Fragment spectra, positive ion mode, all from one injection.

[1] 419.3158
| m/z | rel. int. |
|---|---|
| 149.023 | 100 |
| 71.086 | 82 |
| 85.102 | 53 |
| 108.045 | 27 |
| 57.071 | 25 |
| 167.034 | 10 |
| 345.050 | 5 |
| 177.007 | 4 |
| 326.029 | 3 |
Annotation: Composition C26H43O4+; not identified further. RT = 1705 s.
Assigned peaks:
167.034: C8H7O4+
149.023: C8H5O3+
85.102: C6H13+
71.086: C5H11+
57.071: C4H9+

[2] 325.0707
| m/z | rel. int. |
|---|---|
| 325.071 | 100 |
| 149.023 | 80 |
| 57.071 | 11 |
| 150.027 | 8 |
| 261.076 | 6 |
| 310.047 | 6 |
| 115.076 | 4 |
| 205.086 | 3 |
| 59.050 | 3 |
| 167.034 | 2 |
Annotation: Ion C18H13O6+; neutral C18H12O6, RDBE 13; structure open. RT = 1713 s.
Assigned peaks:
325.071: C18H13O6+ (precursor)
149.023: C8H5O3+

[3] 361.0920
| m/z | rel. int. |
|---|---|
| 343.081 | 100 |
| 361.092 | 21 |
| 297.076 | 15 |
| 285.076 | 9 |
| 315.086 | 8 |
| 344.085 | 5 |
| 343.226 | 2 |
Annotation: Composition C18H17O8+; not identified further. RT = 1720 s.
Assigned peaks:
361.092: C18H17O8+ (precursor)
343.081: C18H15O7+
315.086: C17H15O6+
297.076: C17H13O5+
285.076: C16H13O5+

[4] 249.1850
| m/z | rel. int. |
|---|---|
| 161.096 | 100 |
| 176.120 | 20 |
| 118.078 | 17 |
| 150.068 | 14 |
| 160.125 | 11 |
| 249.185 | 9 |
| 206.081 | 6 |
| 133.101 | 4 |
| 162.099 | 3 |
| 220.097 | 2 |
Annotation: Composition C16H25O2+; not identified further. RT = 1721 s.
Assigned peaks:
249.185: C16H25O2+ (precursor)
176.120: C12H16O+•
161.096: C11H13O+
160.125: C12H16+•
150.068: C9H10O2+•
118.078: C9H10+•

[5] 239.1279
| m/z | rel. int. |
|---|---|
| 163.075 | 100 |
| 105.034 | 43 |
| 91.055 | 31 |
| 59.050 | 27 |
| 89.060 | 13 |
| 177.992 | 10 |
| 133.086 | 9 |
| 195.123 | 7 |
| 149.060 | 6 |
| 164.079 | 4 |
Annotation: Likely formula C13H18O4 ([M+H]+, ion C13H19O4+). Class: Benzene and substituted derivatives. RT = 1722 s.
Assigned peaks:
163.075: C10H11O2+
149.060: C9H9O2+
133.086: C6H13O3+
105.034: C7H5O+
91.055: C7H7+
89.060: C4H9O2+
59.050: C3H7O+

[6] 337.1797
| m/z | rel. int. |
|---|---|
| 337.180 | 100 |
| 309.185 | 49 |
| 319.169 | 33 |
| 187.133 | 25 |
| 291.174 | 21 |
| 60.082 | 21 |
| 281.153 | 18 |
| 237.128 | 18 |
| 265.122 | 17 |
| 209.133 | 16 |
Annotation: Composition C22H25O3+; not identified further. RT = 1729 s.
Assigned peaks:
337.180: C22H25O3+ (precursor)
319.169: C22H23O2+
309.185: C21H25O2+
291.174: C21H23O+
281.153: C19H21O2+
265.122: C18H17O2+
237.128: C17H17O+
209.133: C16H17+
187.133: C10H19O3+

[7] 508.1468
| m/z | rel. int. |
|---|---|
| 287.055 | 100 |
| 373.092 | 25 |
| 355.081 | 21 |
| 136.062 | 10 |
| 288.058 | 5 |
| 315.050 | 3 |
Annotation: Unknown. RT = 1732 s

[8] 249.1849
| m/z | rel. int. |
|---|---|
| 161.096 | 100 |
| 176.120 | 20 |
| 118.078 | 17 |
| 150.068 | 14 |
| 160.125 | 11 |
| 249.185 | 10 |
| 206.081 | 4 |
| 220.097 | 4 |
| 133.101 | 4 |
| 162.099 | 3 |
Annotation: Composition C16H25O2+; not identified further. RT = 1738 s.
Assigned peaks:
249.185: C16H25O2+ (precursor)
176.120: C12H16O+•
161.096: C11H13O+
160.125: C12H16+•
150.068: C9H10O2+•
118.078: C9H10+•

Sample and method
Organism or sample type: Aspergillus nidulans
Mass spectrometer: Q Exactive
Preparation in this study: Organic solvent extracts of fungal cultures analysed by LC-MS/MS on a Q Exactive.
Sample metadata: genotype: wild type; extract: organic solvent extract; strain: FGSC A4
Dataset: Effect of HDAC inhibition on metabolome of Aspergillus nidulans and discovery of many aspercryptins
